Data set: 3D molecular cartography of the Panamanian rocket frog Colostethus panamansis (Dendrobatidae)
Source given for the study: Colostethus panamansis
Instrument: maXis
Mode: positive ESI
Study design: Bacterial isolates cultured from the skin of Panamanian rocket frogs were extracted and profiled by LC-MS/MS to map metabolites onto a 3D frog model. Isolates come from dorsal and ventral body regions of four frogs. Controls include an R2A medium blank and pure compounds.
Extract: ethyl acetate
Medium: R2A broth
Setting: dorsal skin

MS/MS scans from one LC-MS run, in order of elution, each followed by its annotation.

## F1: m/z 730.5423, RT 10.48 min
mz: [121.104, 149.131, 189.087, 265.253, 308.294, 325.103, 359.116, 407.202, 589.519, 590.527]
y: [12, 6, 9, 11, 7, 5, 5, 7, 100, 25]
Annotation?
Fragments are those of a phosphatidylethanolamine. Mass fits PE 35:2, C40H76NO8P, as [M+H]+. Only the total of carbons and double bonds is known.
Assigned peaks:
  m/z 149.131 C11H17+
  m/z 265.253 C18H33O+
  m/z 308.294 C20H38NO+
  m/z 589.519 C38H69O4+
  m/z 590.527 C34H73NO4P+

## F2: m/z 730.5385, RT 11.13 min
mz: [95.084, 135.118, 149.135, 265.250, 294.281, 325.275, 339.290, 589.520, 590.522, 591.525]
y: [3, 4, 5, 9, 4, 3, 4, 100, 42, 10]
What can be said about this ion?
PE 35:2, C40H76NO8P, [M+H]+; phosphatidylethanolamine by its class-specific fragments.
Assigned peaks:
  m/z 135.118 C10H15+
  m/z 265.250 C18H33O+
  m/z 589.520 C38H69O4+

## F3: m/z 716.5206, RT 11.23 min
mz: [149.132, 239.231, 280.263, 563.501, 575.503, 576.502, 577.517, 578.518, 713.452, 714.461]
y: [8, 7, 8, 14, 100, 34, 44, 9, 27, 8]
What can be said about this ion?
Level 3: PE 34:2 | C39H74NO8P | [M+H]+. Only the total of carbons and double bonds is known.
Assigned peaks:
  m/z 149.132 C11H17+
  m/z 280.263 C18H34NO+
  m/z 575.503 C37H67O4+
  m/z 576.502 C36H66NO4+

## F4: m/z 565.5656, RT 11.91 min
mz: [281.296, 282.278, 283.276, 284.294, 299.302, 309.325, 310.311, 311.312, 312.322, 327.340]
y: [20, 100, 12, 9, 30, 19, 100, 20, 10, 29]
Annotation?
C36H73N2O2+; most likely C36H72N2O2 as [M+H]+. No structure assigned.
Possible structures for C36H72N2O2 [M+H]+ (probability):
  N-[2-(hexadecanoylamino)ethyl]octadecanamide, CCCCCCCCCCCCCCCCCC(=O)NCCNC(=O)CCCCCCCCCCCCCCC: 55%
  none of these: 45%
Assigned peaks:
  m/z 281.296 C18H37N2+
  m/z 282.278 C18H36NO+
  m/z 283.276 C17H35N2O+
  m/z 284.294 C18H38NO+
  m/z 299.302 C18H39N2O+
  m/z 309.325 C20H41N2+
  m/z 310.311 C20H40NO+
  m/z 327.340 C20H43N2O+

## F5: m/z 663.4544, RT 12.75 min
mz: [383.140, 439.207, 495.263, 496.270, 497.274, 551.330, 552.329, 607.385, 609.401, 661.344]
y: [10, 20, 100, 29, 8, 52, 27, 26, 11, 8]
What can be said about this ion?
[M+H]+ of C42H63O4P. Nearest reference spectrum Tris(2,4-di-tert-butylphenyl)phosphate, CC(C)(C)c1ccc(OP(=O)(Oc2ccc(C(C)(C)C)cc2C(C)(C)C)Oc2ccc(C(C)(C)C)cc2C(C)(C)C)c(C(C)(C)C)c1; the fit is partial, so an isomer is as likely.
Assigned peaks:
  m/z 383.140 C22H24O4P+
  m/z 439.207 C26H32O4P+
  m/z 495.263 C30H40O4P+
  m/z 551.330 C34H48O4P+
  m/z 609.401 C38H58O4P+

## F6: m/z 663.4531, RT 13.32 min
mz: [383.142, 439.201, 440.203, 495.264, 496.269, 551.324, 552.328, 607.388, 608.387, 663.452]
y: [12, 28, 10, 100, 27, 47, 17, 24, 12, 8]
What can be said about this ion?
C42H63O4P, seen as [M+H]+. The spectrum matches Tris(2,4-di-tert-butylphenyl)phosphate, CC(C)(C)c1ccc(OP(=O)(Oc2ccc(C(C)(C)C)cc2C(C)(C)C)Oc2ccc(C(C)(C)C)cc2C(C)(C)C)c(C(C)(C)C)c1 (MSI level 2). Isomers are not excluded. (Organic acids and derivatives > Organic phosphoric acids and derivatives).
Assigned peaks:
  m/z 383.142 C22H24O4P+
  m/z 439.201 C26H32O4P+
  m/z 495.264 C30H40O4P+
  m/z 607.388 C38H56O4P+
  m/z 663.452 C42H64O4P+ precursor

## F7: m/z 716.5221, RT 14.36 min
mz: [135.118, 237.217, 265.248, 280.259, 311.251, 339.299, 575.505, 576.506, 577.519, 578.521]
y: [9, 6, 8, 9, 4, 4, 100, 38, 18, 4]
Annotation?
phosphatidylethanolamine; PE 34:2; C39H74NO8P; [M+H]+.
Assigned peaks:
  m/z 135.118 C10H15+
  m/z 575.505 C37H67O4+
  m/z 577.519 C37H69O4+
